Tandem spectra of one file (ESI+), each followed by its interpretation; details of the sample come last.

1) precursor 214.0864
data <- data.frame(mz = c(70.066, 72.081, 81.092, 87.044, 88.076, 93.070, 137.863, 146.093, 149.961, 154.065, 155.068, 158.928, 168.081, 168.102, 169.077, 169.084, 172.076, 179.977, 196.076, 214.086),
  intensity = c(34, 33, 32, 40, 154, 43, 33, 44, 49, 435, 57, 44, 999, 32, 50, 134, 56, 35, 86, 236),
  label = c(NA, NA, NA, NA, NA, "C7H9+", NA, NA, NA, "C11H8N+", NA, NA, "C12H10N+", NA, NA, NA, "C11H10NO+", NA, "C13H10NO+", "C13H12NO2+ (precursor)"))
Assignment: Ion formula C13H12NO2+; adduct and structure open. Eluted at 2.1 min.

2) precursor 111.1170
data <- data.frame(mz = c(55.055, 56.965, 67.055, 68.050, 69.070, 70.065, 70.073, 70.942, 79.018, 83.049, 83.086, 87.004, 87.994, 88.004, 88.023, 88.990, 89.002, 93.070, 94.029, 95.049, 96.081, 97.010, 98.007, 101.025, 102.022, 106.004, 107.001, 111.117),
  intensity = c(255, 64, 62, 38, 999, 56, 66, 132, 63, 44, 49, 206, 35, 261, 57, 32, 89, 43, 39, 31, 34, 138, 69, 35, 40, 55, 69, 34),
  label = c("C4H7+", NA, "C5H7+", NA, "C5H9+", NA, NA, NA, NA, NA, "C6H11+", NA, NA, NA, NA, NA, NA, NA, NA, NA, NA, NA, NA, NA, NA, NA, NA, "C8H15+ (precursor)"))
Assignment: Ion formula C8H15+; adduct and structure open. Eluted at 2.2 min.

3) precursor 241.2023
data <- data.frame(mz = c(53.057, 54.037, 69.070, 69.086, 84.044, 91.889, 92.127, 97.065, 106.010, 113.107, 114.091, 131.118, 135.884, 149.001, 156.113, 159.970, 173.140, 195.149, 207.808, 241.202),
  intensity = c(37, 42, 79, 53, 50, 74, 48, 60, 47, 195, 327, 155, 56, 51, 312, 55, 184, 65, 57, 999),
  label = c(NA, NA, "C5H9+", NA, "C4H6NO+", NA, NA, "C6H9O+", NA, "C6H13N2+", "C6H12NO+", "C6H15N2O+", NA, NA, "C7H14N3O+", NA, "C7H17N4O+", "C11H19N2O+", NA, "C12H25N4O+ (precursor)"))
Assignment: Likely formula C12H24N4O ([M+H]+, ion C12H25N4O+). Likely class: Carboxylic acids and derivatives. Eluted at 2.3 min.
Ranked candidates for C12H24N4O [M+H]+: CC(=O)NCCCCNC(N)=NCC=C(C)C: 0.29 | CC(=O)NCCCCN(CC=C(C)C)C(=N)N: 0.24 | none of these: 0.47

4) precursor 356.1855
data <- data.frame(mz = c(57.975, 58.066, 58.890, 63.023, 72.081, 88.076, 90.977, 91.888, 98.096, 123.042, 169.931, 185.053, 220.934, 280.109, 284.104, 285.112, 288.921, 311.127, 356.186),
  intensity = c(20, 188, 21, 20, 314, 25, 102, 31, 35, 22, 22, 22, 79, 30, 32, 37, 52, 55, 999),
  label = c(NA, "C3H8N+", NA, "C5H3+", "C4H10N+", "C4H10NO+", NA, NA, "C6H12N+", NA, NA, NA, NA, NA, "C17H16O4+•", "C17H17O4+", NA, "C19H19O4+", "C21H26NO4+ (precursor)"))
Assignment: Ion formula C21H26NO4+; adduct and structure open. Eluted at 2.5 min.

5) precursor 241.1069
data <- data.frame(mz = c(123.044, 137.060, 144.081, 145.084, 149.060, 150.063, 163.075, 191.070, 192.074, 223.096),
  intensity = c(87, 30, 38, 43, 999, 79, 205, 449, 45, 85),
  label = c("C7H7O2+", NA, NA, NA, "C9H9O2+", NA, "C10H11O2+", "C11H11O3+", NA, "C12H15O4+"))
Assignment: Likely formula C12H16O5 ([M+H]+, ion C12H17O5+). Eluted at 2.5 min.

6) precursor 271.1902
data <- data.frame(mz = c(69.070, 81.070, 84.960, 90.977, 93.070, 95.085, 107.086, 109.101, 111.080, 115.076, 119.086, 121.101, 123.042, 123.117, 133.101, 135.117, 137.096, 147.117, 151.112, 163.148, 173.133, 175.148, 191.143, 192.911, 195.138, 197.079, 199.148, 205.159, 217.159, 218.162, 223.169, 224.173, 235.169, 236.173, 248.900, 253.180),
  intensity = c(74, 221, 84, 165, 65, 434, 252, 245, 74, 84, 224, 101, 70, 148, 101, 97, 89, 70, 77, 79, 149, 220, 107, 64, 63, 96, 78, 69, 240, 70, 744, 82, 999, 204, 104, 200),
  label = c("C5H9+", "C6H9+", NA, NA, "C7H9+", "C7H11+", "C8H11+", "C8H13+", "C7H11O+", "C6H11O2+", "C9H11+", "C9H13+", NA, "C9H15+", "C10H13+", "C10H15+", "C9H13O+", "C11H15+", "C10H15O+", "C12H19+", "C13H17+", "C13H19+", "C13H19O+", NA, "C12H19O2+", NA, "C15H19+", "C14H21O+", "C15H21O+", NA, "C14H23O2+", NA, "C15H23O2+", NA, NA, "C15H25O3+"))
Assignment: Likely formula C15H26O4 ([M+H]+, ion C15H27O4+). Eluted at 2.5 min.
Ranked candidates for C15H26O4 [M+H]+: CC1CCC2C(C)(C)CC(C)(CO)C2(O)C1C(=O)O: 0.05 | CC1(CO)C(O)CCC2(C)C1CCCC21OCCO1: 0.05 | none of these: 0.90

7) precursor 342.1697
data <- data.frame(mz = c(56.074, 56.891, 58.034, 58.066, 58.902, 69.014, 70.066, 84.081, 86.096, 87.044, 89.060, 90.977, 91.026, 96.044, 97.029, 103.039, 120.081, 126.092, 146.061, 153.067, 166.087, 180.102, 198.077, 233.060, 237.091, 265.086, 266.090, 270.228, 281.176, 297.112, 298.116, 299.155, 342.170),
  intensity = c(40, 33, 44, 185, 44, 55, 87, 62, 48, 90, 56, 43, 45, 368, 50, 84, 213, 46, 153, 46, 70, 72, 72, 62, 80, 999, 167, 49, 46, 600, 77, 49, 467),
  label = c(NA, NA, NA, "C3H8N+", NA, NA, "C4H8N+", "C5H10N+", "C5H12N+", "C4H7O2+", NA, NA, NA, "C5H6NO+", "C5H5O2+", "C4H7O3+", "C8H10N+", "C7H12NO+", "C9H8NO+", NA, "C9H12NO2+", "C10H14NO2+", "C9H12NO4+", NA, "C16H13O2+", "C17H13O3+", NA, NA, NA, "C18H17O4+", NA, NA, "C20H24NO4+ (precursor)"))
Assignment: Ion formula C20H24NO4+; adduct and structure open. Eluted at 2.6 min.

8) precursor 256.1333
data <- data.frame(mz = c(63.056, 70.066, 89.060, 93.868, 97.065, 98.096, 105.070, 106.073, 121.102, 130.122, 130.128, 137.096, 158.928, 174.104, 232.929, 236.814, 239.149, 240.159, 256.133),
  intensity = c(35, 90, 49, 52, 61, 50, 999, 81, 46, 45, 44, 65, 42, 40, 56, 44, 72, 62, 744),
  label = c(NA, "C4H8N+", NA, NA, "C6H9O+", "C6H12N+", "C8H9+", NA, "C9H13+", NA, NA, "C9H13O+", NA, NA, NA, NA, NA, NA, "C16H18NO2+ (precursor)"))
Assignment: Ion formula C16H18NO2+; adduct and structure open. Eluted at 2.7 min.

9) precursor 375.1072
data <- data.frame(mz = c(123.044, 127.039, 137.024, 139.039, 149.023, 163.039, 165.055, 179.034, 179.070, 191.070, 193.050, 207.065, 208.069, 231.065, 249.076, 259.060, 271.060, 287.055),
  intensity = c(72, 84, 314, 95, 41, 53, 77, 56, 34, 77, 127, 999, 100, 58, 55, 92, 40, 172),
  label = c("C7H7O2+", "C6H7O3+", "C7H5O3+", "C7H7O3+", "C8H5O3+", "C9H7O3+", "C9H9O3+", "C9H7O4+", NA, "C11H11O3+", "C10H9O4+", "C11H11O4+", NA, "C13H11O4+", "C13H13O5+", "C14H11O5+", "C15H11O5+", "C15H11O6+"))
Assignment: Likely formula C19H18O8 ([M+H]+, ion C19H19O8+). Eluted at 2.7 min.

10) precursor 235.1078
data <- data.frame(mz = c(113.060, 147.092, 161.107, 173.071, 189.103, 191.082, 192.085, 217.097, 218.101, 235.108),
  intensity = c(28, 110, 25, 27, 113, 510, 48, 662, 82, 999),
  label = c("C6H9O2+", "C9H11N2+", NA, "C10H9N2O+", "C11H13N2O+", "C10H11N2O2+", NA, "C12H13N2O2+", NA, "C12H15N2O3+ (precursor)"))
Assignment: Ion formula C12H15N2O3+; adduct and structure open. Eluted at 2.8 min.

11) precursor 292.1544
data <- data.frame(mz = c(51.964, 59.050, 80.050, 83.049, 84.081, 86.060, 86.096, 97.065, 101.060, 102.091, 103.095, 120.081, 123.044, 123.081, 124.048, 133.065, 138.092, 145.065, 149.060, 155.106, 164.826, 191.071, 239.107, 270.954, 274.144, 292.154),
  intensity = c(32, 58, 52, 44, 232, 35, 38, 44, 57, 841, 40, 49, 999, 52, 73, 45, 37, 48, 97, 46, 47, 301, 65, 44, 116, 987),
  label = c(NA, "C3H7O+", "C5H6N+", "C5H7O+", "C5H10N+", NA, NA, "C6H9O+", "C5H9O2+", "C5H12NO+", NA, "C8H10N+", "C7H7O2+", "C8H11O+", NA, "C9H9O+", NA, "C10H9O+", "C9H9O2+", "C9H15O2+", NA, "C11H11O3+", "C16H15O2+", NA, "C16H20NO3+", "C16H22NO4+ (precursor)"))
Assignment: Ion formula C16H22NO4+; adduct and structure open. Eluted at 2.8 min.

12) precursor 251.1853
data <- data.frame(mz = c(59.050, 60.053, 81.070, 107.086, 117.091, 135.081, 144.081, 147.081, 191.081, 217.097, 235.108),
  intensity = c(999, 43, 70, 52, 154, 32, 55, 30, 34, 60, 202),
  label = c("C3H7O+", NA, "C6H9+", "C8H11+", "C6H13O2+", NA, NA, NA, NA, NA, NA))
Assignment: Likely formula C12H26O5 ([M+H]+, ion C12H27O5+). Likely class: Organooxygen compounds. Eluted at 2.8 min.
Ranked candidates for C12H26O5 [M+H]+: Tetrapropylene glycol, CC(O)COC(C)COC(C)COC(C)CO: 0.48 | CC(O)COCC(C)OC(C)COCC(C)O: 0.05 | 1-[2-[2-(2-hydroxypropoxy)propoxy]propoxy]propan-2-ol, CC(O)COCC(C)OCC(C)OCC(C)O: 0.04 | CC(O)COC(C)COCC(C)OCC(C)O: 0.04 | none of these: 0.39

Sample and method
Source: Homo sapiens
Mass spectrometer: Q Exactive
Material: stool
Method: positive mode, Q Exactive
Clinical group: schizophrenia
Project: Schizophrenia and aging study
